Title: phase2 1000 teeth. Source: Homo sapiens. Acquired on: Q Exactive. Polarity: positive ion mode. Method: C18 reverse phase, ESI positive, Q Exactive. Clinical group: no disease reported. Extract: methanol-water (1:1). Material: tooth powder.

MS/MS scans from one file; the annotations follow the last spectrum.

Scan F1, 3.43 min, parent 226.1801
m/z 226.180, Int. 100 C13H24NO2+ (precursor)
m/z 208.170, Int. 8 C13H22NO+ loss of H2O
m/z 208.060, Int. 10
m/z 198.185, Int. 10 C12H24NO+ loss of CO
m/z 181.159, Int. 5 C12H21O+ loss of CH3NO
m/z 180.175, Int. 47 C12H22N+ loss of CH2O2
m/z 173.132, Int. 4 C13H17+ loss of 2 H2O + NH3
m/z 163.148, Int. 26 C12H19+ loss of CH5NO2
m/z 162.008, Int. 25
m/z 161.970, Int. 5
m/z 148.076, Int. 4
m/z 143.997, Int. 9
m/z 124.112, Int. 4 C8H14N+
m/z 121.101, Int. 10 C9H13+
m/z 111.081, Int. 8 C7H11O+
m/z 107.085, Int. 12 C8H11+
m/z 97.101, Int. 10 C7H13+
m/z 95.086, Int. 17 C7H11+
m/z 93.070, Int. 10 C7H9+
m/z 84.960, Int. 17
m/z 83.086, Int. 14 C6H11+
m/z 81.070, Int. 14 C6H9+
Scan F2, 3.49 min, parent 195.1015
m/z 195.101, Int. 100 C11H15O3+ (precursor)
m/z 177.091, Int. 10 C11H13O2+ loss of H2O
m/z 167.107, Int. 54 C10H15O2+ loss of CO
m/z 167.070, Int. 31 C9H11O3+ loss of C2H4
m/z 163.075, Int. 3 C10H11O2+ loss of CH4O
m/z 154.062, Int. 5
m/z 153.102, Int. 6
m/z 152.083, Int. 6 C9H12O2+•
m/z 149.096, Int. 39 C10H13O+ loss of CH2O2
m/z 139.075, Int. 12 C8H11O2+ loss of C3H4O
m/z 137.059, Int. 3 C8H9O2+ loss of C3H6O
m/z 136.048, Int. 8
m/z 135.080, Int. 42 C9H11O+ loss of C2H4O2
m/z 135.044, Int. 4 C8H7O2+ loss of C3H8O
m/z 130.989, Int. 5
m/z 121.065, Int. 3 C8H9O+ loss of C3H6O2
m/z 119.086, Int. 6 C9H11+ loss of C2H4O3
m/z 117.070, Int. 5 C9H9+ loss of C2H6O3
m/z 107.086, Int. 6 C8H11+ loss of C3H4O3
m/z 93.070, Int. 3 C7H9+
m/z 91.054, Int. 5 C7H7+
m/z 80.050, Int. 4
Scan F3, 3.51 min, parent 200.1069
m/z 200.107, Int. 65 C13H14NO+ (precursor)
m/z 158.962, Int. 3
m/z 158.096, Int. 3
m/z 155.017, Int. 4
m/z 153.956, Int. 3
m/z 146.961, Int. 6
m/z 140.071, Int. 2
m/z 133.065, Int. 10 C9H9O+ loss of C4H5N
m/z 128.951, Int. 6
m/z 122.060, Int. 3
m/z 109.065, Int. 3
m/z 105.070, Int. 100 C8H9+ loss of C5H5NO
m/z 96.044, Int. 4
m/z 91.054, Int. 42 C7H7+
m/z 88.969, Int. 2
Scan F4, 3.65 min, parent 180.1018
m/z 180.102, Int. 100 C10H14NO2+ (precursor)
m/z 165.079, Int. 22 C9H11NO2+•
m/z 152.071, Int. 77 C8H10NO2+ loss of C2H4
m/z 137.047, Int. 22 C7H7NO2+•
m/z 120.044, Int. 5 C7H6NO+ loss of C3H8O
m/z 108.081, Int. 2
Scan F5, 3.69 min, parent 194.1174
m/z 194.118, Int. 100 C11H16NO2+ (precursor)
m/z 149.060, Int. 1
m/z 138.091, Int. 1
m/z 135.044, Int. 42 C8H7O2+ loss of C3H9N
m/z 109.065, Int. 5 C7H9O+ loss of C4H7NO
m/z 107.049, Int. 2 C7H7O+ loss of C4H9NO
Scan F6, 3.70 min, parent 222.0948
m/z 222.095, Int. 100 C12H16NOS+ (precursor)
m/z 196.870, Int. 2
m/z 189.115, Int. 3 C12H15NO+•
m/z 180.048, Int. 12 C9H10NOS+ loss of C3H6
m/z 179.040, Int. 22 C9H9NOS+•
m/z 178.122, Int. 17 C11H16NO+ loss of CS
m/z 174.091, Int. 3 C11H12NO+ loss of CH4S
m/z 163.039, Int. 10
m/z 162.993, Int. 2
m/z 157.973, Int. 2
m/z 149.060, Int. 2
m/z 147.068, Int. 10 C9H9NO+•
m/z 135.044, Int. 4
m/z 119.050, Int. 16 C8H7O+
m/z 91.054, Int. 3 C7H7+
m/z 90.977, Int. 2
Scan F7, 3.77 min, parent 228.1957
m/z 228.197, Int. 18 C13H26NO2+ (precursor)
m/z 211.169, Int. 13 C13H23O2+ loss of NH3
m/z 193.159, Int. 36 C13H21O+ loss of H2O + NH3
m/z 175.148, Int. 85 C13H19+ loss of 2 H2O + NH3
m/z 151.148, Int. 15 C11H19+ loss of C2H7NO2
m/z 149.132, Int. 9 C11H17+ loss of C2H9NO2
m/z 147.117, Int. 11 C11H15+ loss of C2H11NO2
m/z 137.096, Int. 9
m/z 135.117, Int. 8 C10H15+ loss of C3H11NO2
m/z 133.101, Int. 23 C10H13+ loss of C3H13NO2
m/z 123.117, Int. 9 C9H15+
m/z 119.086, Int. 20 C9H11+
m/z 111.080, Int. 13 C7H11O+
m/z 109.101, Int. 73 C8H13+
m/z 107.085, Int. 9 C8H11+
m/z 97.101, Int. 29 C7H13+
m/z 97.065, Int. 8 C6H9O+
m/z 95.086, Int. 100 C7H11+
m/z 93.070, Int. 12 C7H9+
m/z 85.065, Int. 8 C5H9O+
m/z 83.086, Int. 38 C6H11+
m/z 81.070, Int. 39 C6H9+
Scan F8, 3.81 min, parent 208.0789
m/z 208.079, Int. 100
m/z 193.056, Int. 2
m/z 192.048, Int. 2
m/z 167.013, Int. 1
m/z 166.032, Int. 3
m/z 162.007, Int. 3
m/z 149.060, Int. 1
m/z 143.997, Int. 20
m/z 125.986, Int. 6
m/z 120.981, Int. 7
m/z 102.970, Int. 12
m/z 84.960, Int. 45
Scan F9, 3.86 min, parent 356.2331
m/z 356.234, Int. 100 C21H30N3O2+ (precursor)
m/z 339.207, Int. 2 C21H27N2O2+ loss of NH3
m/z 315.102, Int. 7
m/z 312.197, Int. 1 C20H26NO2+ loss of CH4N2
m/z 288.923, Int. 1
m/z 288.115, Int. 1
m/z 263.898, Int. 1
m/z 259.144, Int. 15 C15H19N2O2+ loss of C6H11N
m/z 220.935, Int. 1
m/z 200.968, Int. 1
m/z 191.081, Int. 16 C10H11N2O2+
m/z 165.090, Int. 1 C10H13O2+
m/z 163.112, Int. 1 C11H15O+
m/z 123.117, Int. 2 C9H15+
m/z 102.091, Int. 4 C5H12NO+
m/z 90.976, Int. 1
m/z 86.096, Int. 2 C5H12N+
m/z 82.901, Int. 1
Scan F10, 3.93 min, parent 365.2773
m/z 365.278, Int. 100 C19H38N2NaO3+ (precursor)
m/z 307.272, Int. 46 C17H36N2NaO+ loss of C2H2O2
m/z 262.214, Int. 42 C15H29NNaO+
m/z 251.927, Int. 2
m/z 240.232, Int. 24 C15H30NO+
m/z 161.866, Int. 2
m/z 126.053, Int. 40 C4H9NNaO2+
m/z 90.977, Int. 9
m/z 80.948, Int. 2
Scan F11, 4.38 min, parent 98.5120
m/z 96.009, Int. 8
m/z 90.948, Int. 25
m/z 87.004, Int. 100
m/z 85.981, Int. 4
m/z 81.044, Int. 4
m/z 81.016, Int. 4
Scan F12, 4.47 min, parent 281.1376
m/z 281.137, Int. 2 C15H21O5+ (precursor)
m/z 147.065, Int. 8 C6H11O4+
m/z 135.080, Int. 100 C9H11O+
m/z 129.055, Int. 10 C6H9O3+
m/z 119.086, Int. 8 C9H11+
m/z 111.044, Int. 9 C6H7O2+
m/z 107.086, Int. 46 C8H11+
m/z 99.044, Int. 3
m/z 91.054, Int. 2
m/z 91.039, Int. 7 C3H7O3+
m/z 87.044, Int. 2
m/z 85.029, Int. 10 C4H5O2+
m/z 83.049, Int. 9 C5H7O+
m/z 81.034, Int. 4 C5H5O+

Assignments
F1 (226.1801): Ion formula C13H24NO2+; adduct and structure open.
Structure candidates, most likely first: 0.07 13-amino-13-oxotridecanoic acid, NC(=O)CCCCCCCCCCCC(=O)O as [M+H-H2O]+ (in silico); 0.04 12-cyanododecanoic acid, N#CCCCCCCCCCCCC(=O)O as [M+H]+; 0.89 something else
F2 (195.1015): Likely formula C11H14O3 ([M+H]+, ion C11H15O3+).
F3 (200.1069): Ion formula C13H14NO+; adduct and structure open.
F4 (180.1018): Ion formula C10H14NO2+; adduct and structure open. Class: Benzene and substituted derivatives.
F5 (194.1174): Ion formula C11H16NO2+; adduct and structure open.
F6 (222.0948): Likely formula C12H15NOS ([M+H]+, ion C12H16NOS+).
F7 (228.1957): Ion formula C13H26NO2+; adduct and structure open. Class: Fatty Acyls.
F8 (208.0789): No annotation.
F9 (356.2331): Ion formula C21H30N3O2+; adduct and structure open.
F10 (365.2773): Lauramidopropyl betaine, CCCCCCCCCCCC(=O)NCCC[N+](C)(C)CC(=O)[O-] or a close isomer (C19H38N2O3, [M+Na]+). Class: Carboxylic acids and derivatives.
Structure candidates for C19H38N2O3 [M+Na]+, most likely first: 0.94 Lauramidopropyl betaine, CCCCCCCCCCCC(=O)NCCC[N+](C)(C)CC(=O)[O-]; 0.06 something else
F11 (98.5120): Not annotated.
F12 (281.1376): Ion formula C15H21O5+; adduct and structure open.
Structure candidates for C15H22O6 [M+H-H2O]+, most likely first: 0.09 Cc1ccc(C2OC(CO)C(O)C(C(O)CO)O2)cc1C; 0.05 Cc1ccc(C2OCC(O)C(C(O)C(O)CO)O2)c(C)c1; 0.86 something else
